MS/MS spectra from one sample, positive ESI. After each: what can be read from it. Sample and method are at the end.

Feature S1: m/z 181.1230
79.0549	20	C6H7+
91.0548	20	C7H7+ (loss of C4H10O2)
93.0704	45	C7H9+ (loss of C4H8O2)
107.0860	46	C8H11+ (loss of C3H6O2)
113.9640	25
117.0702	22	C9H9+ (loss of C2H8O2)
119.0858	24	C9H11+ (loss of C2H6O2)
121.0651	32	C8H9O+ (loss of C3H8O)
121.1015	100	C9H13+ (loss of C2H4O2)
123.0807	28	C8H11O+ (loss of C3H6O)
125.0963	64	C8H13O+ (loss of C3H4O)
135.0806	50	C9H11O+ (loss of C2H6O)
135.1169	25	C10H15+ (loss of CH2O2)
139.0755	22	C8H11O2+ (loss of C3H6)
153.0911	73	C9H13O2+ (loss of C2H4)
163.0754	20
163.1118	43	C11H15O+ (loss of H2O)
181.1223	68	precursor
Identity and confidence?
Composition C11H17O2+; not identified further. RT = 7.1 min

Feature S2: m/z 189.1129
69.0706	61	C5H9+
79.0548	6	C6H7+
87.0811	5	C5H11O+
97.0652	20	C6H9O+ (loss of C3H8O3)
111.0808	100	C7H11O+ (loss of C2H6O3)
112.0841	6
125.0599	96	C7H9O2+ (loss of C2H8O2)
126.0633	5
129.0911	28	C7H13O2+ (loss of C2H4O2)
131.0855	5
143.0704	52	C7H11O3+ (loss of C2H6O)
145.1013	5
157.0859	36	C8H13O3+ (loss of CH4O)
161.0961	6
175.0966	20	C8H15O4+ (loss of CH2)
187.0755	4
187.1118	7
What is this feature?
C9H17O4+; most likely C9H16O4 as [M+H]+. No structure assigned. RT = 7.1 min

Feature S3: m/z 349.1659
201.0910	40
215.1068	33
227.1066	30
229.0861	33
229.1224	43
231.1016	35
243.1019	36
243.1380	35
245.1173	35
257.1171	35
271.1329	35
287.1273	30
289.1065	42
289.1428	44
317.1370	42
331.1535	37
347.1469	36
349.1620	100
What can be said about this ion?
Unknown. RT = 7.2 min

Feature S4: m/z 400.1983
201.0910	53	C13H13O2+
203.1067	56	C13H15O2+
215.1067	55	C14H15O2+
227.1070	53
231.1012	65
243.1013	54
245.1172	61
247.0971	53
253.1217	55	C17H17O2+
259.1327	53	C16H19O3+
273.1121	60	C16H17O4+
281.1168	53	C18H17O3+
305.1376	69	C17H21O5+ (loss of C2H9NO3)
307.1178	67	C16H19O6+ (loss of C3H11NO2)
339.1253	62
341.1387	68
351.1426	100	C18H23O7+ (loss of CH7NO)
365.1585	68	C19H25O7+ (loss of H2O + NH3)
Which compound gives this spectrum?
C19H30NO8+; most likely C19H26O8 as [M+NH4]+. No structure assigned. RT = 7.2 min

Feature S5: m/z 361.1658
60.0451	30
197.0960	21	C14H13O+
201.0911	21	C13H13O2+
213.0914	24	C14H13O2+
227.1067	27	C15H15O2+
229.1224	23	C15H17O2+
241.1223	27	C16H17O2+
255.1380	24	C17H19O2+
257.1174	26	C16H17O3+
269.1176	22	C17H17O3+ (loss of C3H8O3)
283.1332	24	C18H19O3+ (loss of C2H6O3)
285.1125	21	C17H17O4+ (loss of C3H8O2)
301.1067	28	C17H17O5+ (loss of C3H8O)
301.1430	33	C18H21O4+ (loss of C2H4O2)
315.1586	22	C19H23O4+ (loss of CH2O2)
329.1382	31	C19H21O5+ (loss of CH4O)
343.1555	24	C20H23O5+ (loss of H2O)
361.1642	100	precursor
What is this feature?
Composition C20H25O6+; not identified further. RT = 7.2 min

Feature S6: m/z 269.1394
107.0859	11	C8H11+
135.0806	9	C9H11O+
149.0962	14	C10H13O+
167.1068	23	C10H15O2+
177.0912	16	C11H13O2+ (loss of C3H8O3)
191.1067	8	C12H15O2+ (loss of C2H6O3)
195.1017	100	C11H15O3+ (loss of C3H6O2)
196.1051	10
205.0860	8	C12H13O3+ (loss of C2H8O2)
209.0962	11
209.1174	20	C12H17O3+ (loss of C2H4O2)
209.1324	9
211.1118	11
237.1122	62	C13H17O4+ (loss of CH4O)
238.1159	8
241.0859	7
241.1222	8
269.1379	24	precursor
Best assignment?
C14H21O5+; most likely C14H20O5 as [M+H]+. No structure assigned. RT = 7.3 min

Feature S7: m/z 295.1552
153.0911	43	C9H13O2+
159.0805	25	C11H11O+
161.0961	25	C11H13O+
175.0754	33	C11H11O2+
175.1118	29	C12H15O+
177.0912	86	C11H13O2+
189.0912	24	C12H13O2+
203.0705	22
203.1068	59	C13H15O2+ (loss of C3H8O3)
205.0860	82	C12H13O3+ (loss of C4H10O2)
217.1225	28	C14H17O2+ (loss of C2H6O3)
221.1174	56	C13H17O3+ (loss of C3H6O2)
235.0966	37	C13H15O4+ (loss of C3H8O)
235.1330	42	C14H19O3+ (loss of C2H4O2)
237.1122	48	C13H17O4+ (loss of C3H6O)
263.0915	24
263.1279	29	C15H19O4+ (loss of CH4O)
295.1538	100	precursor
Best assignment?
Composition C16H23O5+; not identified further. RT = 7.2 min

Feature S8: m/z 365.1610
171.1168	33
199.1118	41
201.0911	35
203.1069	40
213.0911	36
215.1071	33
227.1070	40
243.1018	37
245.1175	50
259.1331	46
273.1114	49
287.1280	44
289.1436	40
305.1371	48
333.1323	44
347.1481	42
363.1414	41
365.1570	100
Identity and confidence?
Not annotated. RT = 7.1 min

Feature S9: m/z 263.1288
119.0858	23	C9H11+
135.0805	28	C9H11O+
151.0755	48	C9H11O2+
159.0805	23	C11H11O+
161.0961	22	C11H13O+
165.0911	30	C10H13O2+ (loss of C5H6O2)
173.0962	22	C12H13O+ (loss of C3H6O3)
175.1119	28	C12H15O+ (loss of C3H4O3)
189.0912	26	C12H13O2+ (loss of C3H6O2)
189.1275	26	C13H17O+ (loss of C2H2O3)
201.0911	24	C13H13O2+ (loss of C2H6O2)
203.0704	35	C12H11O3+ (loss of C3H8O)
203.1067	49	C13H15O2+ (loss of C2H4O2)
217.1224	77	C14H17O2+ (loss of CH2O2)
235.1331	21	C14H19O3+ (loss of CO)
261.1122	32
261.1485	29
263.1276	100	precursor
Annotation?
Composition C15H19O4+; not identified further. RT = 7.1 min

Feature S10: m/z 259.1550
121.1014	31	C9H13+
135.1169	12	C10H15+
139.1118	15	C9H15O+
145.1013	14	C11H13+
157.1013	8	C12H13+
163.1118	25	C11H15O+ (loss of C2H8O4)
171.1169	9
173.0962	11	C12H13O+ (loss of CH10O4)
181.1223	10	C11H17O2+ (loss of C2H6O3)
185.1173	14	C10H17O3+ (loss of C3H6O2)
191.1067	12	C12H15O2+ (loss of CH8O3)
199.0755	13
199.1119	17
201.0912	11
209.1173	8	C12H17O3+ (loss of CH6O2)
227.1278	32	C12H19O4+ (loss of CH4O)
245.1383	100	C12H21O5+ (loss of CH2)
246.1418	13
What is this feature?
C13H23O5+; most likely C13H22O5 as [M+H]+. No structure assigned. RT = 7.1 min

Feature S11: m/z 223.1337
85.0290	11	C4H5O2+
93.0704	5	C7H9+
95.0860	6	C7H11+
107.0859	7	C8H11+
121.1014	9	C9H13+
123.0807	24	C8H11O+
137.0962	12	C9H13O+ (loss of C4H6O2)
139.1118	18	C9H15O+ (loss of C4H4O2)
145.1013	5	C11H13+ (loss of C2H6O3)
163.0754	6	C10H11O2+ (loss of C3H8O)
163.1118	16	C11H15O+ (loss of C2H4O2)
165.0911	100	C10H13O2+ (loss of C3H6O)
166.0944	9
177.1275	28	C12H17O+ (loss of CH2O2)
181.1224	8	C11H17O2+ (loss of C2H2O)
205.1224	7	C13H17O2+ (loss of H2O)
221.1173	5
223.1329	61	precursor
What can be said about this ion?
Composition C13H19O3+; not identified further. RT = 7.1 min

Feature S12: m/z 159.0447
69.0705	11
91.0548	5
97.0652	5
103.0547	29	C8H7+ (loss of C2O2)
111.0808	7
117.0702	4
129.0701	7
131.0493	100	C9H7O+ (loss of CO)
131.0856	19
132.0526	7
142.0778	9
157.0649	7
157.1014	22
159.0441	87	precursor
Best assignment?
Composition C10H7O2+; not identified further. RT = 7.2 min.
Chance of each structure for C10H6O2 [M+H]+: 1,2-Naphthoquinone, O=C1C=Cc2ccccc2C1=O 0.06 | 1,4-Naphthoquinone, O=C1C=CC(=O)c2ccccc21 0.06 | something else 0.88

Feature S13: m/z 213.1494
93.0704	24	C7H9+
107.0860	25	C8H11+
111.0808	32	C7H11O+
119.0858	82	C9H11+ (loss of C3H10O3)
123.0806	24	C8H11O+ (loss of C4H10O2)
133.1012	32	C10H13+ (loss of C2H8O3)
135.0805	26	C9H11O+ (loss of C3H10O2)
135.1169	45	C10H15+ (loss of C2H6O3)
137.0961	31	C9H13O+ (loss of C3H8O2)
149.1326	27	C11H17+ (loss of CH2O2 + H2O)
157.1013	29
159.1169	39	C12H15+ (loss of 3 H2O)
169.1014	24
177.1275	78	C12H17O+ (loss of 2 H2O)
185.0963	48
195.1380	100	C12H19O2+ (loss of H2O)
211.1119	57
211.1483	23
Which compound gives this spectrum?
Composition C12H21O3+; not identified further. RT = 7.1 min

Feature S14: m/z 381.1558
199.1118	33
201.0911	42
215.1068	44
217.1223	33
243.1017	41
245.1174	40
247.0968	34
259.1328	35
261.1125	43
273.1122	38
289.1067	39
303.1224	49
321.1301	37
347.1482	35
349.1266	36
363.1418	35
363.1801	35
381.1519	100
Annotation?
Unknown. RT = 7.1 min

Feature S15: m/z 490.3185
93.0704	4	C7H9+
110.0968	80	C7H12N+
111.1003	4
416.3166	10	C26H42NO3+ (loss of C2H2O3)
472.3061	32	C28H42NO5+ (loss of H2O)
473.3098	10
490.3167	100	precursor
Identity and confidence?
Composition C28H44NO6+; not identified further. RT = 7.1 min

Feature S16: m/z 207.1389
91.0547	8	C7H7+
93.0704	8	C7H9+
105.0703	13	C8H9+
107.0859	8	C8H11+
119.0858	26	C9H11+ (loss of C4H8O2)
121.1015	9	C9H13+ (loss of C4H6O2)
123.0807	19	C8H11O+ (loss of C5H8O)
133.1012	19	C10H13+ (loss of C3H6O2)
145.1013	17	C11H13+ (loss of C2H6O2)
147.0805	27	C10H11O+ (loss of C3H8O)
147.1169	20	C11H15+ (loss of C2H4O2)
149.0962	13	C10H13O+ (loss of C3H6O)
161.0961	10	C11H13O+ (loss of C2H6O)
161.1325	45	C12H17+ (loss of CH2O2)
175.0755	10
189.1275	25	C13H17O+ (loss of H2O)
205.1225	16
207.1380	100	precursor
Identity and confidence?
Composition C13H19O2+; not identified further. RT = 7.2 min

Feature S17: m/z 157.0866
55.0550	10	C4H7+
69.0706	100	C5H9+ (loss of C3H4O3)
79.0548	21	C6H7+ (loss of C2H6O3)
81.0341	5	C5H5O+ (loss of C3H8O2)
81.0705	5	C6H9+ (loss of C2H4O3)
83.0861	11	C6H11+ (loss of C2H2O3)
87.0810	8	C5H11O+ (loss of C3H2O2)
97.0653	25	C6H9O+ (loss of C2H4O2)
97.1016	26
111.0808	79	C7H11O+ (loss of CH2O2)
112.0841	5
125.0599	33	C7H9O2+ (loss of CH4O)
125.0963	15
129.0700	6
129.0912	5	C7H13O2+ (loss of CO)
142.0778	9
143.0704	30	C7H11O3+ (loss of CH2)
155.0856	9
Which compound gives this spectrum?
Composition C8H13O3+; not identified further. Possibly formed in the source. RT = 7.1 min

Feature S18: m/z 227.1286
79.0549	28	C6H7+
81.0705	27	C6H9+
93.0704	32	C7H9+
95.0860	27	C7H11+
121.1014	100	C9H13+
135.0805	54	C9H11O+ (loss of C3H8O3)
135.1169	35	C10H15+ (loss of C2H4O4)
139.1118	35	C9H15O+ (loss of C3H4O3)
149.0962	56	C10H13O+ (loss of C2H6O3)
153.0911	43	C9H13O2+ (loss of C3H6O2)
163.1118	45	C11H15O+ (loss of CH2O2 + H2O)
166.1227	80
177.0911	56	C11H13O2+ (loss of CH6O2)
195.1017	33	C11H15O3+ (loss of CH4O)
199.1118	34
209.1174	30	C12H17O3+ (loss of H2O)
225.1276	33
227.1280	60	precursor
Annotation?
C12H19O4+; most likely C12H18O4 as [M+H]+. No structure assigned. RT = 7.2 min

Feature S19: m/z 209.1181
93.0704	17	C7H9+
107.0859	16	C8H11+
111.0444	40	C6H7O2+ (loss of C6H10O)
119.0858	14	C9H11+ (loss of C3H6O3)
121.1014	16	C9H13+ (loss of C3H4O3)
135.0805	16	C9H11O+ (loss of C3H6O2)
135.1169	15	C10H15+ (loss of C2H2O3)
147.0805	15	C10H11O+ (loss of C2H6O2)
149.0598	18	C9H9O2+ (loss of C3H8O)
149.0962	37	C10H13O+ (loss of C2H4O2)
151.0755	13	C9H11O2+ (loss of C3H6O)
163.1118	26	C11H15O+ (loss of CH2O2)
177.0911	15	C11H13O2+ (loss of CH4O)
181.1223	19	C11H17O2+ (loss of CO)
191.1067	40	C12H15O2+ (loss of H2O)
207.1018	24
207.1171	14
209.1174	100	precursor
Best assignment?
Composition C12H17O3+; not identified further. RT = 7.1 min

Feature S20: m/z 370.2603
95.0496	18	C6H7O+
109.0651	15	C7H9O+
125.0599	22	C7H9O2+
143.0705	15	C7H11O3+
156.1384	34	C9H18NO+
157.0860	36	C8H13O3+
165.0911	85	C10H13O2+
196.1695	28	C12H22NO+
197.1172	61	C11H17O3+
215.1277	16	C11H19O4+
233.1171	19
261.1123	15
277.1066	18
321.1322	15
335.1852	81
352.2484	19	C20H34NO4+ (loss of H2O)
353.1949	15
370.2585	100	precursor
Which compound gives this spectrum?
Composition C20H36NO5+; not identified further. RT = 7.3 min

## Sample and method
Listed for the study as a whole: Synechococcus, environmental samples
Instrument: Q Exactive HF-X
Preparation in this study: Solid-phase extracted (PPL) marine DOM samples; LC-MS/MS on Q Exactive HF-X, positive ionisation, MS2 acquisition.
Method: positive mode, MS2, Q Exactive HF-X
Dataset: DOM Interlab-LCMS 2021 - lab 18
Tags: DOM, Interlab LCMS
